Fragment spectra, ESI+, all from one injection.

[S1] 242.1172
VERY STRONG [over 50%]: 182.0964 [C13H12N+] 242.1177 [precursor]. STRONG [15 to 50%]: 165.0698 [C13H9+]. MEDIUM [4 to 15%]: 105.0338 [C7H5O+] 121.0650 [C8H9O+] 180.0807 [C13H10N+] 200.1067 [C13H14NO+] 212.0899 214.1223 [C14H16NO+].
Call: Ion formula C15H16NO2+; adduct and structure open. Elutes at 9.9 min.

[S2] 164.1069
VERY STRONG [over 50%]: 164.1067 [precursor]. STRONG [15 to 50%]: 136.1120 [C9H14N+]. MEDIUM [4 to 15%]: 93.0704 [C7H9+] 105.0702 [C8H9+] 108.0809 [C7H10N+] 108.0890 113.9639 120.0810 [C8H10N+] 122.0962 [C8H12N+] 131.9743.
Call: Ion formula C10H14NO+; adduct and structure open. Elutes at 9.9 min.

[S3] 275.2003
VERY STRONG [over 50%]: 275.2004 [precursor]. STRONG [15 to 50%]: 91.0547 [C7H7+] 95.0860 [C7H11+] 105.0702 [C8H9+] 107.0858 [C8H11+] 119.0857 [C9H11+] 131.0856 [C10H11+] 133.1012 [C10H13+] 145.1011 [C11H13+] 257.1896 [C18H25O+].
Call: Ion formula C18H27O2+; adduct and structure open. Elutes at 10.1 min.

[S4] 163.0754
VERY STRONG [over 50%]: 105.0338 [C7H5O+]. STRONG [15 to 50%]: 163.0752 [precursor]. MEDIUM [4 to 15%]: 79.0548 [C6H7+] 81.0704 [C6H9+] 91.0547 [C7H7+] 93.0703 [C7H9+] 95.0496 [C6H7O+] 107.0858 [C8H11+] 117.0701 [C9H9+] 121.1013.
Call: Ion formula C10H11O2+; adduct and structure open. Elutes at 10.1 min.

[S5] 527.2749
VERY STRONG [over 50%]: 100.0398 [C4H6NO2+] 350.1748 [C22H24NO3+] 418.2011 [C26H28NO4+] 436.2118 [C26H30NO5+] 454.2222 [C26H32NO6+] 509.2645 [C29H37N2O6+] 527.2750 [precursor]. STRONG [15 to 50%]: 144.0292 [C5H6NO4+] 154.0498 [C7H8NO3+] 491.2535 [C29H35N2O5+].
Call: Ion C29H39N2O7+, likely [M+H]+ of C29H38N2O7; structure open. Elutes at 10.1 min.
Chance of each structure for C29H38N2O7 [M+H]+: 10-epi-hydroxymaltophilin, CCC1CC2CC3C4CC=CC(=O)NCCC(O)C5NC(=O)C(=C(O)C=CC4CC(=O)C3C2(O)C1C)C5=O (0.10); other (0.90)

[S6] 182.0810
VERY STRONG [over 50%]: 182.0811 [precursor]. STRONG [15 to 50%]: 164.0705 [C9H10NO2+]. MEDIUM [4 to 15%]: 136.0756 [C8H10NO+] 140.0705 [C7H10NO2+]. WEAK [up to 4%]: 108.0811 [C7H10N+] 136.1118 164.1065.
Call: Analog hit: 3,4-dihydroxyphenylglycol | OCC(O)c1ccc(O)c(O)c1 | [M+H-H2O]+ | delta +29.0265 | +CH3N. That gives C9H12NO3+. The formula is firmer than the structure. Elutes at 10.1 min.

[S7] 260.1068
VERY STRONG [over 50%]: 260.1069 [precursor]. STRONG [15 to 50%]: 232.1120 [C17H14N+]. MEDIUM [4 to 15%]: 130.0652 [C9H8N+] 143.0729 [C10H9N+•] 154.0650 [C11H8N+] 230.0972 [C17H12N+] 231.1042 [C17H13N+•]. WEAK [up to 4%]: 115.0544 [C9H7+] 217.0884 243.1040.
Call: Ion C18H14NO+, likely [M+H]+ of C18H13NO; structure open. Elutes at 10.1 min.

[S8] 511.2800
VERY STRONG [over 50%]: 139.0866 [C7H11N2O+] 183.0766 [C8H11N2O3+] 493.2695 [C29H37N2O5+] 511.2794 [precursor]. STRONG [15 to 50%]: 97.0765 [C5H9N2+] 122.0602 [C7H8NO+] 140.0705 [C7H10NO2+] 164.0705 [C9H10NO2+] 181.0975 [C9H13N2O2+] 475.2591 [C29H35N2O4+].
Call: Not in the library, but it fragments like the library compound (CC(=O)C1C(C)CC2C1C=CC1C3CC=CC(=O)NCCCc4[nH]c(O)c(c4O)C(=O)C=CC3CC12) offset by +18.0106 = +H2O. Ion formula C29H39N2O6+. Likely change: water added: a hydrated form, or a less dehydrated ion of the same compound. The link is tentative. Elutes at 10.2 min.

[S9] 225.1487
VERY STRONG [over 50%]: 81.0341 [C5H5O+] 81.0704 [C6H9+] 83.0861 [C6H11+] 193.1223 [C12H17O2+]. STRONG [15 to 50%]: 83.0497 [C5H7O+] 91.0547 [C7H7+] 95.0496 [C6H7O+] 95.0860 [C7H11+] 105.0702 [C8H9+] 119.0857 [C9H11+].
Call: Ion formula C13H21O3+; adduct and structure open. Elutes at 10.2 min.

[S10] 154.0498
VERY STRONG [over 50%]: 137.0233 [C7H5O3+] 154.0497 [precursor]. STRONG [15 to 50%]: 108.0447 [C6H6NO+] 109.0286 [C6H5O2+]. MEDIUM [4 to 15%]: 80.0500 [C5H6N+] 81.0340 [C5H5O+] 109.1014 126.0550 [C6H8NO2+] 136.0393 [C7H6NO2+] 152.0342.
Call: Ion C7H8NO3+, likely [M+H]+ of C7H7NO3; structure open. Elutes at 10.2 min.

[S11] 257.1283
VERY STRONG [over 50%]: 211.1229 [C14H15N2+] 257.1283 [precursor]. STRONG [15 to 50%]: 185.1073 [C12H13N2+] 239.1178 [C15H15N2O+].
Call: Ion formula C15H17N2O2+; adduct and structure open. Elutes at 10.3 min.

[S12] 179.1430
VERY STRONG [over 50%]: 81.0705 [C6H9+] 93.0704 [C7H9+] 107.0859 [C8H11+] 116.9722 121.1014 [C9H13+]. STRONG [15 to 50%]: 79.0549 [C6H7+] 95.0860 [C7H11+] 135.1169 [C10H15+] 163.1115 [C11H15O+] 163.1484.
Call: Ion formula C12H19O+; adduct and structure open. Elutes at 10.3 min.

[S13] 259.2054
VERY STRONG [over 50%]: 215.1278 241.1950 [C18H25+] 259.2061 [precursor]. STRONG [15 to 50%]: 81.0704 [C6H9+] 105.0703 [C8H9+] 107.0859 [C8H11+] 131.0856 [C10H11+] 145.1012 [C11H13+] 159.1169 [C12H15+] 213.1104.
Call: Ion formula C18H27O+; adduct and structure open. Elutes at 10.4 min.

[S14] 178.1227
VERY STRONG [over 50%]: 138.1278. STRONG [15 to 50%]: 121.0650 [C8H9O+]. MEDIUM [4 to 15%]: 82.0657 [C5H8N+] 95.0132 120.0810 [C8H10N+] 129.9959 134.0965 [C9H12N+] 138.0914 [C8H12NO+] 152.1066 [C9H14NO+] 162.0909 [C10H12NO+].
Call: Ion formula C11H16NO+; adduct and structure open. Elutes at 10.5 min.

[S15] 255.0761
VERY STRONG [over 50%]: 227.0814 [C13H11N2O2+] 255.0763 [precursor]. STRONG [15 to 50%]: 181.0759 [C12H9N2+]. MEDIUM [4 to 15%]: 209.0708 [C13H9N2O+].
Call: Ion C14H11N2O3+, likely [M+H]+ of C14H10N2O3; structure open. Elutes at 10.5 min.
Chance of each structure for C14H10N2O3 [M+H]+: 9H-Pyrido(3,4-b)indole-3-carboxylic acid, 1-acetyl-, CC(=O)c1nc(C(=O)O)cc2c1[nH]c1ccccc12 (0.15); O=C(O)c1cc2c([nH]c3ccccc32)c(C=CO)n1 (in silico) (0.05); 5-methyl-4-oxo-1H-1,10-phenanthroline-2-carboxylic acid, Cc1cc2cccnc2c2[nH]c(C(=O)O)cc(=O)c12 (0.03); other (0.77)

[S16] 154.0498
VERY STRONG [over 50%]: 137.0233 [C7H5O3+] 154.0498 [precursor]. STRONG [15 to 50%]: 108.0447 [C6H6NO+] 109.0287 [C6H5O2+]. MEDIUM [4 to 15%]: 80.0500 [C5H6N+] 81.0340 [C5H5O+] 109.1014 126.0551 [C6H8NO2+] 136.0393 [C7H6NO2+] 152.0342.
Call: Ion C7H8NO3+, likely [M+H]+ of C7H7NO3; structure open. Elutes at 10.6 min.

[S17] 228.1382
VERY STRONG [over 50%]: 144.0444 [C9H6NO+]. STRONG [15 to 50%]: 86.0064 109.1015 [C8H13+] 211.0867. MEDIUM [4 to 15%]: 70.0658 [C4H8N+] 81.0705 [C6H9+] 151.0950 173.1175 188.1070 [C12H14NO+] 202.0322.
Call: Ion formula C15H18NO+; adduct and structure open. Elutes at 10.7 min.

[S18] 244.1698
VERY STRONG [over 50%]: 121.0650 [C8H9O+] 244.1701 [precursor]. STRONG [15 to 50%]: 184.0953 202.1226 [C13H16NO+] 216.1382 [C14H18NO+]. MEDIUM [4 to 15%]: 91.0548 [C7H7+] 93.0703 [C7H9+] 96.0813 [C6H10N+] 159.0680 [C10H9NO+•] 198.0919.
Call: Ion formula C16H22NO+; adduct and structure open. Elutes at 10.7 min.

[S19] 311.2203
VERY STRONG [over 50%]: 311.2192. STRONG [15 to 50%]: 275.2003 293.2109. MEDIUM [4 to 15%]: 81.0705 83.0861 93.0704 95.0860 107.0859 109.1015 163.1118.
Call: No confident match or formula. Elutes at 10.8 min.

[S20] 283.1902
VERY STRONG [over 50%]: 81.0705 [C6H9+] 95.0861 [C7H11+] 105.0703 [C8H9+] 107.0495 [C7H7O+] 107.0859 [C8H11+] 109.1015 [C8H13+] 131.0857 [C10H11+] 145.1012 [C11H13+] 159.1170 267.2127.
Call: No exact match. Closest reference: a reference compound, CC1CCC2(CO)C(C(=O)O)=CCCC2C1(C)CCC(CO)CCO ([M+H-H2O]+ 337.2373), shifted by -54.0470 (-C4H6). That gives C16H27O4+. The link is tentative. Elutes at 10.8 min.

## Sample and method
Acquired on: Q Exactive
Study design: Streptomyces scabiei 87.22 was grown on three media (modified MYM, YMS and OBA) and extracted with ethyl acetate. Medium-only controls were run alongside cultures to separate strain metabolites from medium background.
Run type: medium control
Medium: modified MYM agar
Extract: ethyl acetate
Project: Streptomyces scabiei 87.22 MYMm/YMSm/OBA positive and negative ionization mode
Tags: plant pathogen Streptomyces scabiei
MassIVE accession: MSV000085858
